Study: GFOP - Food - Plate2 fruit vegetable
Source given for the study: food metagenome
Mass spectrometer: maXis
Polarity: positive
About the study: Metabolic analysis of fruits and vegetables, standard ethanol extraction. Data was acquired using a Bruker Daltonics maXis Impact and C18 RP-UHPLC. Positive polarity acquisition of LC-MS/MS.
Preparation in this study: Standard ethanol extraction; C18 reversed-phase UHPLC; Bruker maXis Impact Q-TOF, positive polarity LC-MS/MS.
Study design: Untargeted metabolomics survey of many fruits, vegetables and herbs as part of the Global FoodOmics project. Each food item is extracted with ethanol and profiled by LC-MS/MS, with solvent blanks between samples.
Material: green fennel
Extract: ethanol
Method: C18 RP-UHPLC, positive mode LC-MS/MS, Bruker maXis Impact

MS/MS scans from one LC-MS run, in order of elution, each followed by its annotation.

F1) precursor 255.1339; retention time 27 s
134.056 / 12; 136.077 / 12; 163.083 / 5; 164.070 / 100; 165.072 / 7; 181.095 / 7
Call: The ion is C12H19N2O4+. Confidence 0.97.
Annotated peaks: 164.070: C9H10NO2+ (C3H9NO2 lost)
Candidates for C12H15NO4 [M+NH4]+, with the chance of each: Ethopabate, CCOc1cc(NC(C)=O)ccc1C(=O)OC 0.30 | not listed 0.70

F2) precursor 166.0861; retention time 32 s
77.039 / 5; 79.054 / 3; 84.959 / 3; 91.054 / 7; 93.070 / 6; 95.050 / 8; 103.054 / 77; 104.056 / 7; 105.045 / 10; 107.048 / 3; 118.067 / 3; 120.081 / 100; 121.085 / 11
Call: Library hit: Phenylalanine; C9H11NO2; [M+H]+; NC(Cc1ccccc1)C(=O)O. Belongs to Organic acids and derivatives > Carboxylic acids and derivatives.
Annotated peaks: 79.054: C6H7+ from *c1ccccc1 | 91.054: C7H7+ benzyl/tropylium | 93.070: C7H9+ from *Cc1ccccc1 | 103.054: C8H7+ (CH5NO2 lost) | 120.081: C8H10N+ phenylalanine immonium

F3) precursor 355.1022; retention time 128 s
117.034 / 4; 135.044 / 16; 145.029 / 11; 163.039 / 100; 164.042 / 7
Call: C16H18O9, seen as [M+H]+. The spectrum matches Chlorogenic Acid, O=C(C=Cc1ccc(O)c(O)c1)OC1CC(O)(C(=O)O)CC(O)C1O (MSI level 2). The isomer Cryptochlorogenic acid (O=C(C=Cc1ccc(O)c(O)c1)OC1C(O)CC(O)(C(=O)O)CC1O) fits about as well.
Annotated peaks: 117.034: C8H5O+ | 135.044: C8H7O2+ | 145.029: C9H5O2+ | 163.039: C9H7O3+

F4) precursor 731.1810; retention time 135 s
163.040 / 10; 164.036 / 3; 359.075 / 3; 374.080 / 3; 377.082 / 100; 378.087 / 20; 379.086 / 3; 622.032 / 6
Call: The ion is C32H36NaO18+. Likely class: Organooxygen compounds. Confidence 1.00.
Annotated peaks: 377.082: C25H13O4+

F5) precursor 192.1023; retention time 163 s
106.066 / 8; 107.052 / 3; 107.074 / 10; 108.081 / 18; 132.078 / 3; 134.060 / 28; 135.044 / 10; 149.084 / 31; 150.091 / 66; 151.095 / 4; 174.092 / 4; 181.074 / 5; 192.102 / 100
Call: The ion is C11H14NO2+. Likely class: Pyridines and derivatives. Confidence 1.00.
Annotated peaks: 106.066: C7H8N+ (C4H6O2 lost) | 107.074: C7H9N+• | 108.081: C7H10N+ (C4H4O2 lost) | 134.060: C8H8NO+ (C3H6O lost) | 135.044: C8H7O2+ (C3H7N lost) | 149.084: C9H11NO+• | 150.091: C9H12NO+ (C2H2O lost) | 174.092: C11H12NO+ (H2O lost) | 192.102: precursor

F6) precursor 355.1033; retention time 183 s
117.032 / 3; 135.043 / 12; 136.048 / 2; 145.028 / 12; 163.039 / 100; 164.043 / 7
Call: Chlorogenic Acid, C16H18O9, [M+H]+, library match (level 2). SMILES O=C(C=Cc1ccc(O)c(O)c1)OC1CC(O)(C(=O)O)CC(O)C1O The spectrum does not separate it from Cryptochlorogenic acid (O=C(C=Cc1ccc(O)c(O)c1)OC1C(O)CC(O)(C(=O)O)CC1O). Class: Organic oxygen compounds > Organooxygen compounds.
Annotated peaks: 135.043: C8H7O2+ | 145.028: C9H5O2+ | 163.039: C9H7O3+

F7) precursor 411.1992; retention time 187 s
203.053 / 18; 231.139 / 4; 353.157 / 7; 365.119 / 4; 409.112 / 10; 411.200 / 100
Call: Ion C19H32NaO8+, likely [M+Na]+ of C19H32O8; structure open. Confidence 0.98.
Annotated peaks: 203.053: C6H12NaO6+ | 353.157: C16H26NaO7+ (C3H6O lost) | 411.200: precursor
Candidates for C19H32O8 [M+Na]+, with the chance of each: Rehmaionoside C, CC(=O)C=CC1(O)C(C)(C)CCCC1(C)OC1OC(CO)C(O)C(O)C1O 0.05 | Dihydroroseoside, CC(C=CC1(O)C(C)CC(=O)CC1(C)C)OC1OC(CO)C(O)C(O)C1O 0.04 | CC(=O)CC(O)C1=C(C)CC(OC2OC(CO)C(O)C(O)C2O)CC1(C)C (in silico) 0.04 | not listed 0.87

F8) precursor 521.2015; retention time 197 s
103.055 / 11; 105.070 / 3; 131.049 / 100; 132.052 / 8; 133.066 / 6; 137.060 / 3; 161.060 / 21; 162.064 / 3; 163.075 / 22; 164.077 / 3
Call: The ion is C26H33O11+. Confidence 1.00.
Annotated peaks: 103.055: C8H7+ | 131.049: C9H7O+ | 133.066: C9H9O+ | 161.060: C10H9O2+ | 163.075: C10H11O2+

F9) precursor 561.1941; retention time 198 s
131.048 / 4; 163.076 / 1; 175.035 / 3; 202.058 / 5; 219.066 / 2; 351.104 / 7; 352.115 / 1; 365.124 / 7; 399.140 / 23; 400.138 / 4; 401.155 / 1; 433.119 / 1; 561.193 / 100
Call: Ion C26H34NaO12+, likely [M+Na]+ of C26H34O12; structure open. Likely class: Lignan glycosides. Confidence 0.99.
Annotated peaks: 131.048: C9H7O+ | 163.076: C10H11O2+ | 351.104: C15H20NaO8+ | 365.124: C18H21O8+ | 399.140: C20H24NaO7+ | 400.138: C18H24O10+• | 401.155: C20H26NaO7+ | 561.193: precursor
Candidates for C26H34O12 [M+Na]+, with the chance of each: Citrusin A, COc1cc(C=CCO)ccc1OC(CO)C(O)c1ccc(OC2OC(CO)C(O)C(O)C2O)c(OC)c1 0.45 | COc1cc(C(O)C(COC2OC(CO)C(O)C(O)C2O)Oc2ccc(C=CCO)cc2OC)ccc1O 0.04 | COc1ccc(C=CCO)cc1OC(CO)C(O)c1ccc(OC2OC(CO)C(O)C(O)C2O)c(OC)c1 0.03 | not listed 0.48

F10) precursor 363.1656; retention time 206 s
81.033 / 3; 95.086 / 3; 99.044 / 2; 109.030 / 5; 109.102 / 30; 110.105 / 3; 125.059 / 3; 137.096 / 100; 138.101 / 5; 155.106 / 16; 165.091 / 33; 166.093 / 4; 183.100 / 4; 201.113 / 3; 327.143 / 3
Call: The ion is C16H27O9+. Confidence 0.98.
Annotated peaks: 109.102: C8H13+ | 137.096: C9H13O+ | 165.091: C10H13O2+

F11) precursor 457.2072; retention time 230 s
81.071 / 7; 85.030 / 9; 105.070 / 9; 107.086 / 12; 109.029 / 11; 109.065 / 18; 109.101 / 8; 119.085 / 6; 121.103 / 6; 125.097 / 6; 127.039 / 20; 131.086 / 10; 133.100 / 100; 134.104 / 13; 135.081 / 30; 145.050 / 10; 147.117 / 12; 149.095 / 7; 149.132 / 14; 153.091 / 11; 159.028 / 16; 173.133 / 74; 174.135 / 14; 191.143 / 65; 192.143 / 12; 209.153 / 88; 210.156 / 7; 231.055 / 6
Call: The ion is C22H33O10+. Confidence 0.99.
Annotated peaks: 105.070: C8H9+ | 107.086: C8H11+ | 109.065: C7H9O+ | 109.101: C8H13+ | 119.085: C9H11+ | 125.097: C8H13O+ | 127.039: C6H7O3+ | 131.086: C10H11+ | 133.100: C10H13+ | 135.081: C9H11O+ | 145.050: C6H9O4+ | 147.117: C11H15+ | 149.132: C11H17+ | 153.091: C9H13O2+ | 159.028: C6H7O5+ | 173.133: C13H17+ | 191.143: C13H19O+ | 209.153: C13H21O2+

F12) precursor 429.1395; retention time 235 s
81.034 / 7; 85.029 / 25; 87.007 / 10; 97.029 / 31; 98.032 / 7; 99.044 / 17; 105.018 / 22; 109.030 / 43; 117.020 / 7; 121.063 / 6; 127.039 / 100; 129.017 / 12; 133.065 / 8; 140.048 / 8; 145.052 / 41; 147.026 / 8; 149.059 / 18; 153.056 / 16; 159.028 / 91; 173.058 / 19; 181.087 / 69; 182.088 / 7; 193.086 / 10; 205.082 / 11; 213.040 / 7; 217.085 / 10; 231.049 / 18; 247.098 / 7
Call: Ion C19H25O11+, likely [M+H]+ of C19H24O11; structure open. Confidence 0.99.
Annotated peaks: 81.034: C5H5O+ | 85.029: C4H5O2+ | 87.007: C3H3O3+ | 97.029: C5H5O2+ | 99.044: C5H7O2+ | 105.018: C3H5O4+ | 127.039: C6H7O3+ | 129.017: C5H5O4+ | 133.065: C9H9O+ | 149.059: C9H9O2+ | 153.056: C8H9O3+ | 159.028: C6H7O5+ | 181.087: C10H13O3+ | 193.086: C11H13O3+ | 213.040: C9H9O6+ | 217.085: C13H13O3+ | 231.049: C9H11O7+

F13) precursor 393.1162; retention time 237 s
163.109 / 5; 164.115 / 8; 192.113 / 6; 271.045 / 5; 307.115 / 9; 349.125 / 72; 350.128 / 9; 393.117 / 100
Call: Ion C17H22NaO9+, likely [M+Na]+ of C17H22O9; structure open. Confidence 0.95.
Annotated peaks: 163.109: C9H16NaO+ | 271.045: C11H11O8+ | 307.115: C14H20NaO6+ (C3H2O3 lost) | 349.125: C16H22NaO7+ (CO2 lost) | 393.117: precursor

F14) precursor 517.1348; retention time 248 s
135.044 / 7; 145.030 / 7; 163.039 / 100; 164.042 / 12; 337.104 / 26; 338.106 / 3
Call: Level 2: Cynarin | C25H24O12 | [M+H]+ | O=C(C=Cc1ccc(O)c(O)c1)OC1CC(OC(=O)C=Cc2ccc(O)c(O)c2)(C(=O)O)CC(O)C1O The spectrum does not separate it from 3,4-di-O-caffeoylquinic acid (O=C(C=Cc1ccc(O)c(O)c1)OC1CC(O)(C(=O)O)CC(O)C1OC(=O)C=Cc1ccc(O)c(O)c1).
Annotated peaks: 135.044: C8H7O2+ | 163.039: C9H7O3+

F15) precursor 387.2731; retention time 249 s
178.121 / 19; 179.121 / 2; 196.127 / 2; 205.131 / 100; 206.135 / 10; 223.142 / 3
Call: The ion is C20H36N4NaO2+. Confidence 0.98.
Annotated peaks: 205.131: C10H18N2NaO+

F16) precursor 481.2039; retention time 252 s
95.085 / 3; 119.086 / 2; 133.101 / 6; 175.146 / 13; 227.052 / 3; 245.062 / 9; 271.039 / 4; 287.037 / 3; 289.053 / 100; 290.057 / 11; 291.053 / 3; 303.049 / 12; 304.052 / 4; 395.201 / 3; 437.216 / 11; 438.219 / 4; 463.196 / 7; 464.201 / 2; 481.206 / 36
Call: Ion C22H34NaO10+, likely [M+Na]+ of C22H34O10; structure open. Confidence 0.95.
Annotated peaks: 133.101: C10H13+ | 245.062: C8H14NaO7+ | 289.053: C9H14NaO9+ | 437.216: C21H34NaO8+ (CO2 lost) | 463.196: C22H32NaO9+ (H2O lost) | 481.206: precursor

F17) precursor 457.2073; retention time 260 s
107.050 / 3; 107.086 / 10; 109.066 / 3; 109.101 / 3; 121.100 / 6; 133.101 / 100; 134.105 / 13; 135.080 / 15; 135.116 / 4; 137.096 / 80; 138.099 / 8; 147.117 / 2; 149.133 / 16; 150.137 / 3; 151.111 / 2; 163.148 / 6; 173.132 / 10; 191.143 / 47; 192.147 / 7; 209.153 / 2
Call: The ion is C22H33O10+. Likely class: Fatty Acyls. Confidence 0.98.
Annotated peaks: 107.086: C8H11+ | 121.100: C9H13+ | 133.101: C10H13+ | 135.080: C9H11O+ | 137.096: C9H13O+ | 149.133: C11H17+ | 163.148: C12H19+ | 173.132: C13H17+ | 191.143: C13H19O+

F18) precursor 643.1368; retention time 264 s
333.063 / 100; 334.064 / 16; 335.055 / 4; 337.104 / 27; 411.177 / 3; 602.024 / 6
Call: The ion is C24H28N8NaO8S2+. Confidence 0.98.

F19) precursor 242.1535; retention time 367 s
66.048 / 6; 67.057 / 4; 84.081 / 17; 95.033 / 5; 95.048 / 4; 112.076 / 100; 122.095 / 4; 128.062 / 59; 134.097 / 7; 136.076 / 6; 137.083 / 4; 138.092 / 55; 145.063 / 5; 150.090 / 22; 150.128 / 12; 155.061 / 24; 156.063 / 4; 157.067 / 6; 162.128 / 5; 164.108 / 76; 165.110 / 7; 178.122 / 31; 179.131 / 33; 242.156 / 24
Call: The ion is C16H20NO+. Likely class: Piperidines. Confidence 0.98.
Annotated peaks: 84.081: C5H10N+ | 112.076: C6H10NO+ | 128.062: C10H8+• | 134.097: C9H12N+ | 136.076: C8H10NO+ | 138.092: C8H12NO+ | 150.128: C10H16N+ (C6H4O lost) | 162.128: C11H16N+ (C5H4O lost) | 164.108: C10H14NO+ (C6H6 lost) | 178.122: C11H16NO+ (C5H4 lost) | 179.131: C11H17NO+• | 242.156: precursor

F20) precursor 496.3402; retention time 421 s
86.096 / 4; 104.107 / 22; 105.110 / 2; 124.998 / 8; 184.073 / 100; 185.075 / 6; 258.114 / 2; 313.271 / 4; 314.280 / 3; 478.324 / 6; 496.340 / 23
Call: Fragments are those of a lysophosphatidylcholine. Mass fits LPC 16:0, C24H50NO7P, as [M+H]+.
Annotated peaks: 104.107: C5H14NO+ | 184.073: C5H15NO4P+ | 496.340: precursor
